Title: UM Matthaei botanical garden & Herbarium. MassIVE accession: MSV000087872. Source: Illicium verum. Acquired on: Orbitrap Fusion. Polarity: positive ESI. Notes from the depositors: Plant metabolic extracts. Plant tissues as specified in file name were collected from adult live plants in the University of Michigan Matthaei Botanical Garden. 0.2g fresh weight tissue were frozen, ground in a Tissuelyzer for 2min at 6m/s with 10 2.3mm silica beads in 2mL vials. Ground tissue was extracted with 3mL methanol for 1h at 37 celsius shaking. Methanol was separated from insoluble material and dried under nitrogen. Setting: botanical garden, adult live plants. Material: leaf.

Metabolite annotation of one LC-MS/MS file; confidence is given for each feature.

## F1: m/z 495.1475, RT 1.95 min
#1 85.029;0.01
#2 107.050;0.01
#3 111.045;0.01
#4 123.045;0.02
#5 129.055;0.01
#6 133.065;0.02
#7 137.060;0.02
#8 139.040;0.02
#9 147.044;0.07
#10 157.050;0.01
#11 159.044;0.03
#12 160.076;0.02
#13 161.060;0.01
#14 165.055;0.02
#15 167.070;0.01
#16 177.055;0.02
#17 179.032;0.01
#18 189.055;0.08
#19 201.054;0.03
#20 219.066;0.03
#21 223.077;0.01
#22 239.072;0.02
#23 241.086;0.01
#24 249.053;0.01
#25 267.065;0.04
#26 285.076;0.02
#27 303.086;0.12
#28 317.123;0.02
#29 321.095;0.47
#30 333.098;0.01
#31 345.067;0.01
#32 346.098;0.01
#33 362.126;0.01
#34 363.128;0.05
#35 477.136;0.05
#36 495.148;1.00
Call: Likely formula C21H28O12 ([M+Na]+, ion C21H28NaO12+). Another ion of the same compound would help confirm this. Estimated probability 0.92.
Peak assignments: m/z 495.148 precursor; m/z 477.136 C21H26NaO11+ (H2O lost); m/z 321.095 C14H18NaO7+; m/z 303.086 C16H15O6+; m/z 267.065 C16H11O4+; m/z 219.066 C12H11O4+; m/z 201.054 C12H9O3+; m/z 189.055 C11H9O3+; m/z 177.055 C10H9O3+; m/z 159.044 C10H7O2+; m/z 147.044 C9H7O2+; m/z 139.040 C7H7O3+; m/z 133.065 C9H9O+

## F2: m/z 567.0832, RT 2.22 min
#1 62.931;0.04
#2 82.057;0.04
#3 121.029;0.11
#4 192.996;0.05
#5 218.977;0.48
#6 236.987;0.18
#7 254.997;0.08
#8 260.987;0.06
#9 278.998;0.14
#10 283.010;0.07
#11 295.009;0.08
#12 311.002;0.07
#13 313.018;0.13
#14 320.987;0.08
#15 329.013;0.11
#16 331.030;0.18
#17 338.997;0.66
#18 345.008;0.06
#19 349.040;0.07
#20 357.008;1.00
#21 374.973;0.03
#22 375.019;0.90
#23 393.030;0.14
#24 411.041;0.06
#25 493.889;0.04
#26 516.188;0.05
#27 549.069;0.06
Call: No confident match or formula.

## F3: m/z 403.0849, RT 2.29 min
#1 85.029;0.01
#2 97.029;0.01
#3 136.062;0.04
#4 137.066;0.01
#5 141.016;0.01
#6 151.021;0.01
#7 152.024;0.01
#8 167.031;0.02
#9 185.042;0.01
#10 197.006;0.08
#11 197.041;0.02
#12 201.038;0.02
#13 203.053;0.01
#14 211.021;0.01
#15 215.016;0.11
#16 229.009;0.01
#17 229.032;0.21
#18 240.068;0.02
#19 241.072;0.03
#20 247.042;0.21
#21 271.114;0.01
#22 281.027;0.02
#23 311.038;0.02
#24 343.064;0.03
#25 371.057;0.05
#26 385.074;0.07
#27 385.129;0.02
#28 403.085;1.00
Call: Likely formula C14H20O12 ([M+Na]+, ion C14H20NaO12+). Class: Organooxygen compounds. Estimated probability 0.95.
Peak assignments: m/z 403.085 precursor; m/z 385.074 C14H18NaO11+ (H2O lost); m/z 371.057 C13H16NaO11+ (CH4O lost); m/z 343.064 C12H16NaO10+ (C2H4O2 lost); m/z 311.038 C11H12NaO9+ (C3H8O3 lost); m/z 281.027 C10H10NaO8+; m/z 247.042 C7H12NaO8+; m/z 241.072 C11H13O6+; m/z 229.032 C7H10NaO7+; m/z 215.016 C6H8NaO7+; m/z 211.021 C7H8NaO6+; m/z 203.053 C6H12NaO6+; m/z 201.038 C6H10NaO6+; m/z 197.041 C7H10NaO5+; m/z 197.006 C6H6NaO6+; m/z 167.031 C6H8NaO4+; m/z 97.029 C5H5O2+; m/z 85.029 C4H5O2+

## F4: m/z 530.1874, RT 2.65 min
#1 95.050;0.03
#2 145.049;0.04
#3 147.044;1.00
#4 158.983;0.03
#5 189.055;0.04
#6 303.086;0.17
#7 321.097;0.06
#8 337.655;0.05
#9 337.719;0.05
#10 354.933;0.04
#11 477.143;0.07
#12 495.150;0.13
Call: Likely formula C23H28O13 ([M+NH4]+, ion C23H32NO13+). Estimated probability 0.95.
Peak assignments: m/z 495.150 C23H27O12+ (H2O + NH3 lost); m/z 321.097 C16H17O7+; m/z 303.086 C16H15O6+; m/z 147.044 C9H7O2+

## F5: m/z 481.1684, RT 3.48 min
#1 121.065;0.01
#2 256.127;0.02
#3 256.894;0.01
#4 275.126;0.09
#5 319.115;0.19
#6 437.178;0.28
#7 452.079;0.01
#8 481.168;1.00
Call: Likely formula C21H30O11 ([M+Na]+, ion C21H30NaO11+). Estimated probability 0.96.
Peak assignments: m/z 481.168 precursor; m/z 437.178 C20H30NaO9+ (CO2 lost); m/z 319.115 C15H20NaO6+; m/z 275.126 C14H20NaO4+; m/z 121.065 C8H9O+

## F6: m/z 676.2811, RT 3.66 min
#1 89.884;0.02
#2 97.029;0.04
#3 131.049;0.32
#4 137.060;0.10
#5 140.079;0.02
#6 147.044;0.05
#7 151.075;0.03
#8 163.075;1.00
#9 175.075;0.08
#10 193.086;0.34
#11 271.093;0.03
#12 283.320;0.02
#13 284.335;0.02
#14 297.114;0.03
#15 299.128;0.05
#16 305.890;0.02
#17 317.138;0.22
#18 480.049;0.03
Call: Likely formula C30H42O16 ([M+NH4]+, ion C30H46NO16+). Estimated probability 0.99.
Peak assignments: m/z 317.138 C18H21O5+; m/z 299.128 C18H19O4+; m/z 193.086 C11H13O3+; m/z 175.075 C11H11O2+; m/z 163.075 C10H11O2+; m/z 147.044 C9H7O2+; m/z 131.049 C9H7O+

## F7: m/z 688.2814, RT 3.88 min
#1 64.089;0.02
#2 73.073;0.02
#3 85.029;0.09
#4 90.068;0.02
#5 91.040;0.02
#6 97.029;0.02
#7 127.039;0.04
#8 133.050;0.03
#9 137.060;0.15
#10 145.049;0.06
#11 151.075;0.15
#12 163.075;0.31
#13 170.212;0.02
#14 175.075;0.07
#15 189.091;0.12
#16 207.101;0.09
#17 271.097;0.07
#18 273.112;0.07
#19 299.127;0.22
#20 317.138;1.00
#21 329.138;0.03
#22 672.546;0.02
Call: Likely formula C31H42O16 ([M+NH4]+, ion C31H46NO16+). Estimated probability 0.97.
Peak assignments: m/z 317.138 C18H21O5+; m/z 299.127 C18H19O4+; m/z 273.112 C16H17O4+; m/z 271.097 C16H15O4+; m/z 207.101 C12H15O3+; m/z 189.091 C12H13O2+; m/z 175.075 C11H11O2+; m/z 163.075 C10H11O2+; m/z 151.075 C9H11O2+; m/z 145.049 C6H9O4+; m/z 85.029 C4H5O2+

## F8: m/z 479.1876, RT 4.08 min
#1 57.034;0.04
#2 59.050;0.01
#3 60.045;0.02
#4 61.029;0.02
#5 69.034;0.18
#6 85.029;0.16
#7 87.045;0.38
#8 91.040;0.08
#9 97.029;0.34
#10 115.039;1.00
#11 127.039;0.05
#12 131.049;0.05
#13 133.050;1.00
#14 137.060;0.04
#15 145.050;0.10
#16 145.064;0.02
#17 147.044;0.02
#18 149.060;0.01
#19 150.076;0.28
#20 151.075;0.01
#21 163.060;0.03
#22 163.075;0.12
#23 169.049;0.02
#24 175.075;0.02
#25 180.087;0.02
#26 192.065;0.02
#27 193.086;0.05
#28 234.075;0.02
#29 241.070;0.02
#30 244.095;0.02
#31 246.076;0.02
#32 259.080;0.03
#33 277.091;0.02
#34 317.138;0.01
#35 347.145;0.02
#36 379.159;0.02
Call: Likely formula C19H27NO12 ([M+NH4]+, ion C19H31N2O12+). Estimated probability 0.99.
Peak assignments: m/z 193.086 C11H13O3+; m/z 163.075 C10H11O2+; m/z 150.076 C5H12NO4+; m/z 145.050 C6H9O4+; m/z 133.050 C5H9O4+; m/z 131.049 C9H7O+; m/z 127.039 C6H7O3+; m/z 115.039 C5H7O3+; m/z 97.029 C5H5O2+; m/z 91.040 C3H7O3+; m/z 87.045 C4H7O2+; m/z 85.029 C4H5O2+; m/z 69.034 C4H5O+
Candidates for C19H27NO12 [M+NH4]+, with the chance of each: O=[N+]([O-])CCc1ccc(OC2OC(COC3OCC(O)(CO)C3O)C(O)C(O)C2O)cc1 50%; none of these 50%

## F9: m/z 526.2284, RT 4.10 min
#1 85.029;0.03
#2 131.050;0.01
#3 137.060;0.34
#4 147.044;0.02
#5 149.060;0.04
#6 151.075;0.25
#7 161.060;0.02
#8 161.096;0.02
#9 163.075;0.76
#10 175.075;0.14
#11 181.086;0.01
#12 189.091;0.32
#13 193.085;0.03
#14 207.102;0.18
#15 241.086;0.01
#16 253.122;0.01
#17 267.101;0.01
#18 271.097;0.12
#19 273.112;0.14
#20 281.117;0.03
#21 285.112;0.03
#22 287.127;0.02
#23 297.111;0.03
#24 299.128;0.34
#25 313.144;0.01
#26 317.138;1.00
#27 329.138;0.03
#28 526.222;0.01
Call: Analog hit: a known compound | COc1ccc(C2Oc3c(OC)cc(CCCO)cc3C2COC2OC(CO)C(O)C(O)C2O)cc1OC | [M+NH4]+ | delta -28.0313 | -C2H4. That gives C25H32O11 ([M+NH4]+). Treat the relationship as a lead only.
Peak assignments: m/z 329.138 C19H21O5+; m/z 317.138 C18H21O5+; m/z 299.128 C18H19O4+; m/z 287.127 C17H19O4+; m/z 281.117 C18H17O3+; m/z 273.112 C16H17O4+; m/z 271.097 C16H15O4+; m/z 267.101 C17H15O3+; m/z 241.086 C15H13O3+; m/z 207.102 C12H15O3+; m/z 189.091 C12H13O2+; m/z 175.075 C11H11O2+; m/z 163.075 C10H11O2+; m/z 161.096 C11H13O+; m/z 161.060 C10H9O2+; m/z 151.075 C9H11O2+; m/z 149.060 C9H9O2+; m/z 147.044 C9H7O2+; m/z 131.050 C9H7O+; m/z 85.029 C4H5O2+

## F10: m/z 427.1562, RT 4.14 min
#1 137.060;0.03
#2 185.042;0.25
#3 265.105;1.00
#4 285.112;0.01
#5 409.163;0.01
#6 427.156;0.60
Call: The ion is C18H28NaO10+. Estimated probability 0.96.
Peak assignments: m/z 427.156 precursor; m/z 265.105 C12H18NaO5+; m/z 185.042 C6H10NaO5+

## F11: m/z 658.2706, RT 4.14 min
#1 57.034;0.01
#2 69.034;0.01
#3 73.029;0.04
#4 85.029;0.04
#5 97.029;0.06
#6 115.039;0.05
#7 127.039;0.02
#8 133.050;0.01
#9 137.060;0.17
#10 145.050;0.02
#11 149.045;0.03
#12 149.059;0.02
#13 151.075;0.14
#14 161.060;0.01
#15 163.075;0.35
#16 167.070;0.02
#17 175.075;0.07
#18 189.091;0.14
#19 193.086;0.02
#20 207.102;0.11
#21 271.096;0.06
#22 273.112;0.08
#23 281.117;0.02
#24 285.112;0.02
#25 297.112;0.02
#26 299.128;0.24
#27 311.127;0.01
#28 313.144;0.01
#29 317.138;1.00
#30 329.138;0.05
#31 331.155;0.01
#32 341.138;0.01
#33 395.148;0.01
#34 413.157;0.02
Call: Likely formula C30H40O15 ([M+NH4]+, ion C30H44NO15+). Estimated probability 0.99.
Peak assignments: m/z 329.138 C19H21O5+; m/z 317.138 C18H21O5+; m/z 299.128 C18H19O4+; m/z 273.112 C16H17O4+; m/z 271.096 C16H15O4+; m/z 207.102 C12H15O3+; m/z 189.091 C12H13O2+; m/z 175.075 C11H11O2+; m/z 163.075 C10H11O2+; m/z 151.075 C9H11O2+; m/z 115.039 C5H7O3+; m/z 97.029 C5H5O2+; m/z 73.029 C3H5O2+

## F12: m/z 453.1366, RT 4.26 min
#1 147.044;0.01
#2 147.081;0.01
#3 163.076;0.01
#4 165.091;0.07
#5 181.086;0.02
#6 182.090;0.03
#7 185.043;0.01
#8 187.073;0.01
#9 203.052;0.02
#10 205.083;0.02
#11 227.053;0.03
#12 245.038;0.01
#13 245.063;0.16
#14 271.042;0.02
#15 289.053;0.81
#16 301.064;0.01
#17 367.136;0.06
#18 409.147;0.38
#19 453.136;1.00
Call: Likely formula C19H26O11 ([M+Na]+, ion C19H26NaO11+). Estimated probability 0.92.
Peak assignments: m/z 453.136 precursor; m/z 409.147 C18H26NaO9+ (CO2 lost); m/z 367.136 C16H24NaO8+ (C3H2O3 lost); m/z 289.053 C9H14NaO9+; m/z 245.063 C8H14NaO7+; m/z 165.091 C10H13O2+

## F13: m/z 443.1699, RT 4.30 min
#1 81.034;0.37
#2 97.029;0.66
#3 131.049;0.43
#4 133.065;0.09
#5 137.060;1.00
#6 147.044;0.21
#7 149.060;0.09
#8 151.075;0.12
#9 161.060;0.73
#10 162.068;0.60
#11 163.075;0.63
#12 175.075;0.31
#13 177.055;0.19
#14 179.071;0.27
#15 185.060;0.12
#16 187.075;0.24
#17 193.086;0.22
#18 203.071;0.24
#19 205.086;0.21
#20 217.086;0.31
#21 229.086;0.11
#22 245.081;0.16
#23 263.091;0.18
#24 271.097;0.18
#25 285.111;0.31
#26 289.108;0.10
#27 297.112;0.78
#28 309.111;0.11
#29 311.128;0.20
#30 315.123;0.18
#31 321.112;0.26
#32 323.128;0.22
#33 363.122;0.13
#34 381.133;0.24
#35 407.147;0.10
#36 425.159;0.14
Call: The ion is C24H27O8+. Estimated probability 0.98.
Peak assignments: m/z 425.159 C24H25O7+ (H2O lost); m/z 407.147 C24H23O6+ (2 H2O lost); m/z 381.133 C22H21O6+ (C2H6O2 lost); m/z 363.122 C22H19O5+ (C2H8O3 lost); m/z 323.128 C20H19O4+; m/z 321.112 C20H17O4+; m/z 315.123 C18H19O5+; m/z 311.128 C19H19O4+; m/z 309.111 C19H17O4+; m/z 297.112 C18H17O4+; m/z 289.108 C16H17O5+; m/z 285.111 C17H17O4+; m/z 271.097 C16H15O4+; m/z 263.091 C14H15O5+; m/z 245.081 C14H13O4+; m/z 229.086 C14H13O3+; m/z 217.086 C13H13O3+; m/z 205.086 C12H13O3+; m/z 203.071 C12H11O3+; m/z 193.086 C11H13O3+; m/z 187.075 C12H11O2+; m/z 185.060 C12H9O2+; m/z 179.071 C10H11O3+; m/z 177.055 C10H9O3+; m/z 175.075 C11H11O2+; m/z 163.075 C10H11O2+; m/z 162.068 C10H10O2+•; m/z 161.060 C10H9O2+; m/z 151.075 C9H11O2+; m/z 149.060 C9H9O2+; m/z 147.044 C9H7O2+; m/z 133.065 C9H9O+; m/z 131.049 C9H7O+; m/z 97.029 C5H5O2+; m/z 81.034 C5H5O+

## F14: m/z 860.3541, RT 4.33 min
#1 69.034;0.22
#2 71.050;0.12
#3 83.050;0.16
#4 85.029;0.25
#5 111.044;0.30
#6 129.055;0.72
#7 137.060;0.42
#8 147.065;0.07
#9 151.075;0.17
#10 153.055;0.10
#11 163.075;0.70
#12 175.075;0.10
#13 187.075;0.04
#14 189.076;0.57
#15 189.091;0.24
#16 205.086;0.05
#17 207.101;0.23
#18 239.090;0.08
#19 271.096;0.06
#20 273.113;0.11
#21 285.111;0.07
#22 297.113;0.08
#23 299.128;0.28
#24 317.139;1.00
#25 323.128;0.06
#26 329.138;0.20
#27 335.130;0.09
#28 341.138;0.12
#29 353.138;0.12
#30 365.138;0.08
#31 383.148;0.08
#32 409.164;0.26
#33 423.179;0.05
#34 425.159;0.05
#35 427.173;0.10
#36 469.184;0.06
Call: Likely formula C39H54O20 ([M+NH4]+, ion C39H58NO20+). Estimated probability 0.97.
Peak assignments: m/z 469.184 C26H29O8+; m/z 427.173 C24H27O7+; m/z 425.159 C24H25O7+; m/z 423.179 C25H27O6+; m/z 409.164 C24H25O6+; m/z 383.148 C22H23O6+; m/z 365.138 C22H21O5+; m/z 353.138 C21H21O5+; m/z 341.138 C20H21O5+; m/z 329.138 C19H21O5+; m/z 323.128 C20H19O4+; m/z 317.139 C18H21O5+; m/z 299.128 C18H19O4+; m/z 297.113 C18H17O4+; m/z 285.111 C17H17O4+; m/z 273.113 C16H17O4+; m/z 271.096 C16H15O4+; m/z 207.101 C12H15O3+; m/z 205.086 C12H13O3+; m/z 189.091 C12H13O2+; m/z 189.076 C8H13O5+; m/z 187.075 C12H11O2+; m/z 175.075 C11H11O2+; m/z 163.075 C10H11O2+; m/z 153.055 C8H9O3+; m/z 151.075 C9H11O2+; m/z 147.065 C6H11O4+; m/z 129.055 C6H9O3+; m/z 111.044 C6H7O2+; m/z 85.029 C4H5O2+; m/z 83.050 C5H7O+; m/z 71.050 C4H7O+; m/z 69.034 C4H5O+

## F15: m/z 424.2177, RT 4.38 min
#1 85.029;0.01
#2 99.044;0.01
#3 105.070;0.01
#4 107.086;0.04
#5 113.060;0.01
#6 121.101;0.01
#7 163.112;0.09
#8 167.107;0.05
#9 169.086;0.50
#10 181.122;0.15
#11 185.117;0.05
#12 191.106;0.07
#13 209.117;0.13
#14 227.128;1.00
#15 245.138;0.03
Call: The ion is C18H34NO10+. Estimated probability 1.00.
Peak assignments: m/z 227.128 C12H19O4+; m/z 209.117 C12H17O3+; m/z 191.106 C12H15O2+; m/z 185.117 C10H17O3+; m/z 181.122 C11H17O2+; m/z 169.086 C9H13O3+; m/z 167.107 C10H15O2+; m/z 163.112 C11H15O+; m/z 107.086 C8H11+

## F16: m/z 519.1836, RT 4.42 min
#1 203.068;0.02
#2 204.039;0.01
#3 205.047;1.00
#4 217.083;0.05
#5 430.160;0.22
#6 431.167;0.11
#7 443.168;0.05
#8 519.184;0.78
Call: Likely formula C24H32O11 ([M+Na]+, ion C24H32NaO11+). Estimated probability 0.98.
Peak assignments: m/z 519.184 precursor; m/z 431.167 C21H28NaO8+ (C3H4O3 lost); m/z 430.160 C21H27NaO8+•; m/z 217.083 C11H14NaO3+; m/z 205.047 C9H10NaO4+

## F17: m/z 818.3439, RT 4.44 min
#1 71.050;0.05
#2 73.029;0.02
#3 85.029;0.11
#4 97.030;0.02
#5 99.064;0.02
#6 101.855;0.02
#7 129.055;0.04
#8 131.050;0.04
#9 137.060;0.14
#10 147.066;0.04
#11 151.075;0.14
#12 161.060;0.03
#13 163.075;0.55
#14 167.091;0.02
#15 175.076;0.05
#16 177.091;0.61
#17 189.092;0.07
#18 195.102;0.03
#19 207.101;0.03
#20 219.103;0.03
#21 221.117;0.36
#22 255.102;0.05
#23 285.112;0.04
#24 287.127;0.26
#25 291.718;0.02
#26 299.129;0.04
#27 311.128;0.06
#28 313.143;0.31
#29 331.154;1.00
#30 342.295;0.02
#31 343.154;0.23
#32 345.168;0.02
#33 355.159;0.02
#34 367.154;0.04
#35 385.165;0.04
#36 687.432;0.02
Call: Likely formula C37H52O19 ([M+NH4]+, ion C37H56NO19+). Estimated probability 0.98.
Peak assignments: m/z 385.165 C22H25O6+; m/z 343.154 C20H23O5+; m/z 331.154 C19H23O5+; m/z 313.143 C19H21O4+; m/z 311.128 C19H19O4+; m/z 287.127 C17H19O4+; m/z 285.112 C17H17O4+; m/z 255.102 C16H15O3+; m/z 221.117 C13H17O3+; m/z 189.092 C12H13O2+; m/z 177.091 C11H13O2+; m/z 175.076 C11H11O2+; m/z 163.075 C10H11O2+; m/z 151.075 C9H11O2+; m/z 129.055 C6H9O3+; m/z 85.029 C4H5O2+; m/z 71.050 C4H7O+

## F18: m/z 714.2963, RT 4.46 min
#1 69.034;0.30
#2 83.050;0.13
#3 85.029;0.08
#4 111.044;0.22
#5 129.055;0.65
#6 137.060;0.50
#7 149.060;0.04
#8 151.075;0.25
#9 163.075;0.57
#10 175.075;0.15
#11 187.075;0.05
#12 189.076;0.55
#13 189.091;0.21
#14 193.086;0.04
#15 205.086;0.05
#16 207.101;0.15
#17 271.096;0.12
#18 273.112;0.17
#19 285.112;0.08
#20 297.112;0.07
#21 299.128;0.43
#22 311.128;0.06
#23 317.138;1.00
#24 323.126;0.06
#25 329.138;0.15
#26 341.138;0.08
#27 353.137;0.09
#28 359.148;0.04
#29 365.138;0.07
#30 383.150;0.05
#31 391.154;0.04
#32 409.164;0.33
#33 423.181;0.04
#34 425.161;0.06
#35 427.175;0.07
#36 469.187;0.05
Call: Likely formula C33H44O16 ([M+NH4]+, ion C33H48NO16+). Class: 2-arylbenzofuran flavonoids. Estimated probability 0.98.
Peak assignments: m/z 427.175 C24H27O7+; m/z 391.154 C24H23O5+; m/z 383.150 C22H23O6+; m/z 365.138 C22H21O5+; m/z 353.137 C21H21O5+; m/z 341.138 C20H21O5+; m/z 329.138 C19H21O5+; m/z 317.138 C18H21O5+; m/z 311.128 C19H19O4+; m/z 299.128 C18H19O4+; m/z 297.112 C18H17O4+; m/z 285.112 C17H17O4+; m/z 273.112 C16H17O4+; m/z 271.096 C16H15O4+; m/z 207.101 C12H15O3+; m/z 205.086 C12H13O3+; m/z 189.091 C12H13O2+; m/z 189.076 C8H13O5+; m/z 187.075 C12H11O2+; m/z 175.075 C11H11O2+; m/z 163.075 C10H11O2+; m/z 151.075 C9H11O2+; m/z 129.055 C6H9O3+; m/z 111.044 C6H7O2+; m/z 85.029 C4H5O2+; m/z 83.050 C5H7O+; m/z 69.034 C4H5O+
